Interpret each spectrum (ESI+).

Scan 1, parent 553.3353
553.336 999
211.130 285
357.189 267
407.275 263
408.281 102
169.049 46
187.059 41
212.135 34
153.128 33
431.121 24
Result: Ion C28H50NaO9+, likely [M+Na]+ of C28H50O9; structure open. Class: Fatty Acyls. tR 6.9 min.
Chance of each structure for C28H50O9 [M+Na]+: CCCCCCC=CCC(CC(=O)OC(CCCCCCC)CC(=O)O)OC1OC(C)C(O)C(O)C1O, p=12% | CCCCCCCC=CC(CC(=O)O)OC(=O)CC(CCCCCCC)OC1OC(C)C(O)C(O)C1O (in silico), p=11% | not listed, p=77%
Peaks: 153.128 = C10H17O+ | 169.049 = C8H9O4+ | 187.059 = C8H11O5+ | 211.130 = C10H20NaO3+ | 407.275 = C22H40NaO5+ | 553.336 = C28H50NaO9+ precursor

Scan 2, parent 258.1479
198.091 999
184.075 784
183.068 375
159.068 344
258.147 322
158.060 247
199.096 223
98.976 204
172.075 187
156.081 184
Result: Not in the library, but it fragments like a known compound (CCCCCC=CCc1c(C)c(O)c2ccccc2[n+]1[O-]) offset by -28.0313 = -C2H4. That gives C16H19NO2 ([M+H]+). The formula is firmer than the structure. tR 4.5 min.
Peaks: 156.081 = C11H10N+ | 158.060 = C10H8NO+ | 159.068 = C10H9NO+• | 172.075 = C11H10NO+ loss of C5H10O | 183.068 = C12H9NO+• | 184.075 = C12H10NO+ loss of C4H10O | 198.091 = C13H12NO+ loss of C3H8O | 258.147 = C16H20NO2+ precursor

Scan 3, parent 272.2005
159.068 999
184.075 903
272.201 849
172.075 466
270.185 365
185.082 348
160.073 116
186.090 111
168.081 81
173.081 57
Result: Not annotated. tR 5.7 min.

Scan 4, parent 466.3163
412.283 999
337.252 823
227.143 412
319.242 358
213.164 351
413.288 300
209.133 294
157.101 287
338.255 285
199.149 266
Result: [M+H]+, C26H43NO6, C1(O)CC2C(C(O)CC3CC(O)CCC32C)C2CCC(C(C)CCC(O)=NCC(=O)O)C12C, glycocholic acid [level 2]. tR 4.2 min.
Peaks: 157.101 = C12H13+ | 199.149 = C15H19+ | 209.133 = C16H17+ | 213.164 = C16H21+ | 227.143 = C16H19O+ | 319.242 = C24H31+ | 337.252 = C24H33O+ | 412.283 = C26H38NO3+ loss of 3 H2O

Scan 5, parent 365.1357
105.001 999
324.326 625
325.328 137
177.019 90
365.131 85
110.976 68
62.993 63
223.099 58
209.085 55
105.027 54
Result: No annotation. tR 6.3 min.

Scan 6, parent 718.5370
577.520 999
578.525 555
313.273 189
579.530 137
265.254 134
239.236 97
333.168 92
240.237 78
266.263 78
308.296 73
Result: phosphatidylethanolamine; PE 34:1; C39H76NO8P; [M+H]+. Only the total of carbons and double bonds is known. tR 7.4 min.
Peaks: 239.236 = C16H31O+ | 265.254 = C18H33O+ | 308.296 = C20H38NO+ | 313.273 = C19H37O3+ | 577.520 = C37H69O4+ | 578.525 = C33H73NO4P+

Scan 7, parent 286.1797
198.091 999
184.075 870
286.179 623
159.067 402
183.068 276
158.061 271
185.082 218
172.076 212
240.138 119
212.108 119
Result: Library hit: C(C)CCCC=CCc1c(C)c(O)c2ccccc2[n+]1[O-]; C18H23NO2; [M+H]+. tR 5.4 min.
Peaks: 158.061 = C10H8NO+ | 172.076 = C11H10NO+ | 183.068 = C12H9NO+• | 184.075 = C12H10NO+ | 198.091 = C13H12NO+ loss of C5H12O | 212.108 = C14H14NO+ loss of C4H10O | 240.138 = C16H18NO+ loss of C2H6O | 286.179 = C18H24NO2+ precursor

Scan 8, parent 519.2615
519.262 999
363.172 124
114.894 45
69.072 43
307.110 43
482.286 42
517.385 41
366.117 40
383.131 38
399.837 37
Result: Unassigned. tR 8.9 min.

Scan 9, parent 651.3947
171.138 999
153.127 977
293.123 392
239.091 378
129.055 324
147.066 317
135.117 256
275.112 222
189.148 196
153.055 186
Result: Ion C32H59O13+, likely [M+H]+ of C32H58O13; structure open. Class: Fatty Acyls. tR 6.0 min.
Chance of each structure for C32H58O13 [M+H]+: Rha-Rha-C10-C10, CCCCCCCC(CC(=O)O)OC(=O)CC(CCCCCCC)OC1OC(C)C(O)C(O)C1OC1OC(C)C(O)C(O)C1O, p=49% | CCCCCCCC(CC(=O)O)OC(=O)CC(CCCCCCC)OC1OC(C)C(O)C(OC2OC(C)C(O)C(O)C2O)C1O, p=8% | not listed, p=43%
Peaks: 129.055 = C6H9O3+ | 135.117 = C10H15+ | 147.066 = C6H11O4+ | 153.055 = C8H9O3+ | 153.127 = C10H17O+ | 171.138 = C10H19O2+ | 189.148 = C10H21O3+ | 239.091 = C12H15O5+ | 275.112 = C12H19O7+ | 293.123 = C12H21O8+

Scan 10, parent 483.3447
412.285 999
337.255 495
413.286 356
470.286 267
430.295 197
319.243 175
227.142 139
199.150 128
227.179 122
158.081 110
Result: [M+NH4]+ of C26H43NO6: glycocholic acid, CC(CCC(=O)NCC(=O)O)C1CCC2C3C(O)CC4CC(O)CCC4(C)C3CC(O)C12C, or an isomer much like it. Class: Steroids and steroid derivatives. tR 4.2 min.
Chance of each structure for C26H43NO6 [M+NH4]+: glycocholic acid, CC(CCC(=O)NCC(=O)O)C1CCC2C3C(O)CC4CC(O)CCC4(C)C3CC(O)C12C, p=29% | CC(CCC(=O)NCC(=O)O)C1CCC2C3(O)CCC4CC(O)CCC4(C)C3CC(O)C12C, p=7% | not listed, p=64%
Peaks: 158.081 = C7H12NO3+ | 199.150 = C15H19+ | 227.142 = C16H19O+ | 227.179 = C17H23+ | 319.243 = C24H31+ | 412.285 = C26H38NO3+ loss of H9NO3 | 430.295 = C26H40NO4+ loss of 2 H2O + NH3

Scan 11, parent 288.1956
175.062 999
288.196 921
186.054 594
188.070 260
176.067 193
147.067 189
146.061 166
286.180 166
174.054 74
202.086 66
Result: The ion is C18H26NO2+. tR 8.6 min.
Peaks: 146.061 = C9H8NO+ | 147.067 = C9H9NO+• | 174.054 = C10H8NO2+ | 175.062 = C10H9NO2+• | 188.070 = C11H10NO2+ | 202.086 = C12H12NO2+ loss of C6H14 | 288.196 = C18H26NO2+ precursor

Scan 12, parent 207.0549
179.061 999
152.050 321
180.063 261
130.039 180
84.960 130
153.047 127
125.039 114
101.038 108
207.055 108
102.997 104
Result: The ion is C13H7N2O+. tR 3.8 min.
Chance of each structure for C13H8N2O2 [M+H-H2O]+: phenazine-1-carboxylic acid, O=C(O)c1cccc2nc3ccccc3nc12, p=30% | not listed, p=70%
Peaks: 152.050 = C11H6N+ loss of C2HNO | 179.061 = C12H7N2+ loss of CO | 207.055 = C13H7N2O+ precursor

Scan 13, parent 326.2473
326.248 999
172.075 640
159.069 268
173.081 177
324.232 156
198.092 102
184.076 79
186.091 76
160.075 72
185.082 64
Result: Ion C22H32NO+, likely [M+H]+ of C22H31NO; structure open. Class: Quinolines and derivatives. tR 6.7 min.
Chance of each structure for C22H31NO [M+H]+: 2-[(E)-tridec-4-enyl]-1H-quinolin-4-one, CCCCCCCCC=CCCCc1cc(=O)c2ccccc2[nH]1, p=30% | not listed, p=70%
Peaks: 159.069 = C10H9NO+• | 172.075 = C11H10NO+ | 184.076 = C12H10NO+ | 186.091 = C12H12NO+ | 198.092 = C13H12NO+ | 326.248 = C22H32NO+ precursor

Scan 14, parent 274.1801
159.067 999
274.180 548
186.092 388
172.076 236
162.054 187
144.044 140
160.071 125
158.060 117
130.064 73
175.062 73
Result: Level 3: related to the [M+H]+ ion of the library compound, CCCCCC=CCc1c(C)c(O)c2ccccc2[n+]1[O-], with -C (-12.0000 Da). Likely C17H23NO2, observed as [M+H]+. The scaffold is a hypothesis. tR 5.2 min.
Peaks: 130.064 = C9H8N+ | 144.044 = C9H6NO+ | 158.060 = C10H8NO+ | 159.067 = C10H9NO+• | 162.054 = C9H8NO2+ | 172.076 = C11H10NO+ | 186.092 = C12H12NO+ loss of C5H12O | 274.180 = C17H24NO2+ precursor

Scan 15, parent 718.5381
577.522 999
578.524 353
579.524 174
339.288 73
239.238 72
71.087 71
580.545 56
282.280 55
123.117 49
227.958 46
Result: Fragments are those of a phosphatidylethanolamine. Mass fits PE 34:1, C39H76NO8P, as [M+H]+. tR 7.9 min.
Peaks: 71.087 = C5H11+ | 123.117 = C9H15+ | 239.238 = C16H31O+ | 282.280 = C18H36NO+ | 339.288 = C21H39O3+ | 577.522 = C37H69O4+

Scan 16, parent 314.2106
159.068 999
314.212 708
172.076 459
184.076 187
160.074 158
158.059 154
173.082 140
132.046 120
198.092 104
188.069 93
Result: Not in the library, but it fragments like a known compound (CCCCCC=CCc1c(C)c(O)c2ccccc2[n+]1[O-]) offset by +28.0313 = +C2H4. Formula C20H27NO2, [M+H]+. The scaffold is a hypothesis. tR 5.8 min.
Peaks: 158.059 = C10H8NO+ | 159.068 = C10H9NO+• | 172.076 = C11H10NO+ | 184.076 = C12H10NO+ | 198.092 = C13H12NO+ | 314.212 = C20H28NO2+ precursor

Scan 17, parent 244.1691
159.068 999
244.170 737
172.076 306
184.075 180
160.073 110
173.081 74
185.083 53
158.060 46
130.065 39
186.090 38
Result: [M+H]+ of C16H21NO: HHQ, CCCCCCCc1cc(=O)c2ccccc2[nH]1. Class: Quinolines and derivatives. tR 4.7 min.
Chance of each structure for C16H21NO [M+H]+: HHQ, CCCCCCCc1cc(=O)c2ccccc2[nH]1, p=98% | not listed, p=2%
Peaks: 158.060 = C10H8NO+ loss of C6H14 | 159.068 = C10H9NO+• | 172.076 = C11H10NO+ loss of C5H12 | 244.170 = C16H22NO+ precursor

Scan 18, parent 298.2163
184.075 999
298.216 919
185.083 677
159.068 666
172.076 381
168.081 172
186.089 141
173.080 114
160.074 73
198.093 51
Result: C20H28NO+ fits the precursor and fragments; [M+H]+ of C20H27NO. Structure not assigned. tR 6.5 min.
Peaks: 159.068 = C10H9NO+• | 168.081 = C12H10N+ | 172.076 = C11H10NO+ | 184.075 = C12H10NO+ | 185.083 = C12H11NO+• | 298.216 = C20H28NO+ precursor

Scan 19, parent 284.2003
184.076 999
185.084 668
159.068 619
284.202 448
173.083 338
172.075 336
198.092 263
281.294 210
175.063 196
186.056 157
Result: Level 4: C19H25NO | [M+H]+. tR 6.0 min.
Peaks: 159.068 = C10H9NO+• | 172.075 = C11H10NO+ | 173.083 = C11H11NO+• | 184.076 = C12H10NO+ | 185.084 = C12H11NO+• | 198.092 = C13H12NO+ loss of C6H14 | 284.202 = C19H26NO+ precursor

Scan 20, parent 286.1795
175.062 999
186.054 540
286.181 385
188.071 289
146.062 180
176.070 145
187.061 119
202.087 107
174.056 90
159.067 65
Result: Ion C18H24NO2+, likely [M+H]+ of C18H23NO2; structure open. Class: Quinolines and derivatives. tR 8.6 min.
Chance of each structure for C18H23NO2 [M+H]+: 1-hydroxy-2-(non-1-en-1-yl)quinolin-4-one, CCCCCCCC=Cc1cc(=O)c2ccccc2n1O, p=30% | CCCCCCCC=Cc1[nH]c2ccccc2c(=O)c1O (in silico), p=12% | not listed, p=58%
Peaks: 174.056 = C10H8NO2+ | 175.062 = C10H9NO2+• | 176.070 = C10H10NO2+ | 186.054 = C11H8NO2+ | 188.071 = C11H10NO2+ loss of C7H14 | 202.087 = C12H12NO2+ loss of C6H12 | 286.181 = C18H24NO2+ precursor

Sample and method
Species: Pseudomonas aeruginosa
Mass spectrometer: maXis
This injection: method: Bruker maXis LC-MS/MS; strain: PA14
Project: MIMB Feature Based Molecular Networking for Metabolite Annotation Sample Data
